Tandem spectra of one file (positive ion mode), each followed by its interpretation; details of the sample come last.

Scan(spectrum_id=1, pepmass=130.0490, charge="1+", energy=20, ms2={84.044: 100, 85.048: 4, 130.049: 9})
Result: Ion formula C5H8NO3+; adduct and structure open. Likely class: Carboxylic acids and derivatives. Possibly formed in the source. Confidence 1.00. RT = 7.6 min

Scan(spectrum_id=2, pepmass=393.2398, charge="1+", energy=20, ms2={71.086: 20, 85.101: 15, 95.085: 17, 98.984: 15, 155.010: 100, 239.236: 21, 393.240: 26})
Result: Peaks explained: 239.236 C16H31O+, 155.010 C3H8O5P+, 98.984 H4O4P+, 95.085 C7H11+, 85.101 C6H13+, 71.086 C5H11+. Ion formula C19H38O6P+; adduct and structure open. Confidence 0.96. RT = 5.9 min.
Candidates for C19H37O6P [M+H]+, with the chance of each: CPA(16:0/0:0), CCCCCCCCCCCCCCCC(=O)OCC1COP(=O)(O)O1: 0.46; other: 0.54

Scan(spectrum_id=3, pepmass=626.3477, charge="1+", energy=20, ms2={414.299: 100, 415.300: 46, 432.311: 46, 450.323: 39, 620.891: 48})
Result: Fragment formulas: 450.323 C26H44NO5+, 432.311 C26H42NO4+, 414.299 C26H40NO3+. C32H52NO11+; most likely C32H51NO11 as [M+H]+. No structure assigned. Likely class: Steroids and steroid derivatives. Confidence 0.93. RT = 6.9 min.
Candidates for C32H51NO11 [M+H]+, with the chance of each: CC(CCC(=O)NCC(=O)O)C1CCC2C3CCC4CC(OC5OC(C(=O)O)C(O)C(O)C5O)CCC4(C)C3CC(O)C12C (in silico): 0.17; Glycochenodeoxycholic acid 3-glucuronide, CC(CCC(=O)NCC(=O)O)C1CCC2C3C(O)CC4CC(OC5OC(C(=O)O)C(O)C(O)C5O)CCC4(C)C3CCC12C: 0.15; other: 0.68

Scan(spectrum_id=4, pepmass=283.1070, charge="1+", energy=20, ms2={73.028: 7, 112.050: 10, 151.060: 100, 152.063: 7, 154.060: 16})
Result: Peaks explained: 154.060 C6H8N3O2+, 112.050 C4H6N3O+, 73.028 C3H5O2+. C11H15N4O5+; most likely C11H14N4O5 as [M+H]+. No structure assigned. Confidence 0.97. RT = 6.3 min.
Candidates for C11H14N4O5 [M+H]+, with the chance of each: 6-O-methylinosine, COc1ncnc2c1ncn2C1OC(CO)C(O)C1O: 0.10; 1-Methylinosine, Cn1cnc2c(ncn2C2OC(CO)C(O)C2O)c1=O: 0.09; other: 0.81

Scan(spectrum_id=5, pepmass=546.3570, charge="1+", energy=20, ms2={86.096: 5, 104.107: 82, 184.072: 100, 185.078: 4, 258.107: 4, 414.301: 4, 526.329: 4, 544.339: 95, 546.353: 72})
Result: Ion formula C26H54NNaO7P+; adduct and structure open. Likely class: Glycerophospholipids. This ion alone may not settle the call. Confidence 0.97. RT = 5.7 min

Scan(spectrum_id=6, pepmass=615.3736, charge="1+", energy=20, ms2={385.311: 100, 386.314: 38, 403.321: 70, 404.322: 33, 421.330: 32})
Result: Main product ions: 421.330 C26H45O4+, 403.321 C26H43O3+, 385.311 C26H41O2+. C32H55O11+; most likely C32H54O11 as [M+H]+. No structure assigned. Likely class: Steroids and steroid derivatives. Confidence 0.93. RT = 6.0 min

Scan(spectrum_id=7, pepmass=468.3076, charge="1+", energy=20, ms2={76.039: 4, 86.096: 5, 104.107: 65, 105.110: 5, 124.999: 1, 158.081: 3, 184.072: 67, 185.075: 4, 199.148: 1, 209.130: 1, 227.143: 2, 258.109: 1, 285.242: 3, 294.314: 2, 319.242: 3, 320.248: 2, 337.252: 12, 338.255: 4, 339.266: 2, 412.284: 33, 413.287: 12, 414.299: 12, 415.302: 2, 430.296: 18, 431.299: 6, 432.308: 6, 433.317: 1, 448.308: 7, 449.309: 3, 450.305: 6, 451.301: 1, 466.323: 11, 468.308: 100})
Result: Main product ions: 412.284 C19H43NO6P+, 184.072 C5H15NO4P+, 104.107 C5H14NO+. Ion formula C22H47NO7P+; adduct and structure open. Likely class: Glycerophospholipids. Confidence 1.00. RT = 5.6 min

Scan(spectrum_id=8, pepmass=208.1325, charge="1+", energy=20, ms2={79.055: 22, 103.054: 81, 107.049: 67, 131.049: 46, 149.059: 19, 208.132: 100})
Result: Assigned ions: 149.059 C9H9O2+, 131.049 C9H7O+, 107.049 C7H7O+, 103.054 C8H7+, 79.055 C6H7+. Ion formula C12H18NO2+; adduct and structure open. Confidence 0.92. RT = 6.5 min

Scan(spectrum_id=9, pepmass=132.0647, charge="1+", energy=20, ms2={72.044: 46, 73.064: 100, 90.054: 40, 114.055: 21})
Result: Fragments: 73.064 C4H9O+, 72.044 C3H6NO+. C5H10NO3+; most likely C5H9NO3 as [M+H]+. No structure assigned. Likely class: Carboxylic acids and derivatives. Confidence 0.95. RT = 6.2 min.
Candidates for C5H9NO3 [M+H]+, with the chance of each: N-Acetyl-beta-alanine, CC(=O)NCCC(=O)O: 0.08; N-acetylalanine, CC(=O)NC(C)C(=O)O: 0.04; other: 0.88

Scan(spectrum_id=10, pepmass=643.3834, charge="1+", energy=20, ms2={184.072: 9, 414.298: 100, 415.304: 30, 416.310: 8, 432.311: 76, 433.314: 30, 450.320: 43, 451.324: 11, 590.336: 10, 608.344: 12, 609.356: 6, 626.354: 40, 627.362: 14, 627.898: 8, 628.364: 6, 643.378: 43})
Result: Assigned ions: 626.354 C32H52NO11+, 608.344 C32H50NO10+, 590.336 C32H48NO9+, 450.320 C26H44NO5+, 432.311 C26H42NO4+, 414.298 C26H40NO3+. C32H55N2O11+; most likely C32H51NO11 as [M+NH4]+. No structure assigned. Likely class: Steroids and steroid derivatives. Confidence 0.93. RT = 6.6 min.
Candidates for C32H51NO11 [M+NH4]+, with the chance of each: Glycochenodeoxycholic acid 3-glucuronide, CC(CCC(=O)NCC(=O)O)C1CCC2C3C(O)CC4CC(OC5OC(C(=O)O)C(O)C(O)C5O)CCC4(C)C3CCC12C: 0.50; CC(CCC(=O)NCC(=O)O)C1CCC2C3CCC4CC(OC5OC(C(=O)O)C(O)C(O)C5O)CCC4(C)C3CC(O)C12C (in silico): 0.03; other: 0.47

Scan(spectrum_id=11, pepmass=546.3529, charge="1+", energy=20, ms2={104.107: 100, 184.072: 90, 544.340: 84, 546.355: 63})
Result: Ion formula C26H54NNaO7P+; adduct and structure open. Likely class: Glycerophospholipids. This ion alone may not settle the call. Confidence 0.98. RT = 6.2 min

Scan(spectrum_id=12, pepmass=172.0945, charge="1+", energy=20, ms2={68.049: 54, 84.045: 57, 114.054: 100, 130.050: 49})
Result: Main product ions: 130.050 C5H8NO3+, 114.054 C5H8NO2+, 84.045 C4H6NO+, 68.049 C4H6N+. C8H14NO3+; most likely C8H13NO3 as [M+H]+. No structure assigned. Likely class: Carboxylic acids and derivatives. Confidence 0.97. RT = 7.8 min.
Candidates for C8H13NO3 [M+H]+, with the chance of each: CC(=O)CC1CCC(C(=O)O)N1 (in silico): 0.18; other: 0.82

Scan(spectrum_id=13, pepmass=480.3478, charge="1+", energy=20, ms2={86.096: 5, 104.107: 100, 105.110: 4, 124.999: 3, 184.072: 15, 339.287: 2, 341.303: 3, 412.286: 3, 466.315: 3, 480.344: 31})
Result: Assigned ions: 184.072 C5H15NO4P+, 104.107 C5H14NO+. C24H51NO6P+; most likely C24H50NO6P as [M+H]+. No structure assigned. Likely class: Glycerophospholipids. Confidence 0.93. RT = 5.9 min

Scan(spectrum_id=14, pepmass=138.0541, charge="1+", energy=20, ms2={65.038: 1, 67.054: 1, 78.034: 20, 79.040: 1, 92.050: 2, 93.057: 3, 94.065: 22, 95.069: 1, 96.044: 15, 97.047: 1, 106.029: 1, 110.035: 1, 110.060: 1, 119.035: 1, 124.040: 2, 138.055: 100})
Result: Main product ions: 94.065 C6H8N+, 78.034 C5H4N+. Ion formula C7H8NO2+; adduct and structure open. Likely class: Pyridines and derivatives. Confidence 1.00. RT = 7.0 min

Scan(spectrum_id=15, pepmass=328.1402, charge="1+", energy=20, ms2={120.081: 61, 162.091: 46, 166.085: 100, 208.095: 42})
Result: Peaks explained: 166.085 C9H12NO2+, 162.091 C10H12NO+, 120.081 C8H10N+. C15H22NO7+; most likely C15H21NO7 as [M+H]+. No structure assigned. Likely class: Carboxylic acids and derivatives. Confidence 0.99. RT = 7.7 min.
Candidates for C15H21NO7 [M+H]+, with the chance of each: O=C(O)C(Cc1ccccc1)NC1OC(CO)C(O)C(O)C1O (in silico): 0.20; other: 0.80

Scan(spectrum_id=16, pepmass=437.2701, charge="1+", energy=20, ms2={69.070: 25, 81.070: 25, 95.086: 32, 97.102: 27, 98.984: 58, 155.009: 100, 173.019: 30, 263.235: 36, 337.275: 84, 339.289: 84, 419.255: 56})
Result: Fragment formulas: 339.289 C21H39O3+, 337.275 C21H37O3+, 155.009 C3H8O5P+, 98.984 H4O4P+. C21H42O7P+; most likely C21H41O7P as [M+H]+. No structure assigned. Likely class: Glycerophospholipids. Confidence 0.90. RT = 6.3 min

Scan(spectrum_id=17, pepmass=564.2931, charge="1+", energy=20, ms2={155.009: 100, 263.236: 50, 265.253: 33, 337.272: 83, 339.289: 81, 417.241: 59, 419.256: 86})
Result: Fragments: 419.256 C21H40O6P+, 417.241 C21H38O6P+, 339.289 C21H39O3+, 337.272 C21H37O3+, 263.236 C18H31O+, 155.009 C3H8O5P+. Ion formula C26H47NO10P+; adduct and structure open. Confidence 0.91. RT = 7.6 min

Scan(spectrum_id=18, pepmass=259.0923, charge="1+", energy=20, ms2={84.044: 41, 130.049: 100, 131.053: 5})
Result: Fragment formulas: 130.049 C5H8NO3+, 84.044 C4H6NO+. Ion formula C10H15N2O6+; adduct and structure open. Likely class: Carboxylic acids and derivatives. Confidence 1.00. RT = 7.7 min

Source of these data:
Organism: Homo sapiens
MS platform: Bruker Impact II QqTOF
Preparation in this study: Serum extracted with methanol and methyl tert-butyl ether, polar phase reconstituted in acetonitrile/water; HILIC (SeQuant ZIC-pHILIC) LC-MS/MS on Bruker Impact II QqTOF, data-dependent acquisition, positive mode.
Clinical group: decompensated NAFLD-related cirrhosis
Material: serum
Method: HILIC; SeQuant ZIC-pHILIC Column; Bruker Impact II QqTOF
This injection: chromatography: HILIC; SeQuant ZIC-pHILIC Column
Study: Cirrhosis-related metabolomics study
Repository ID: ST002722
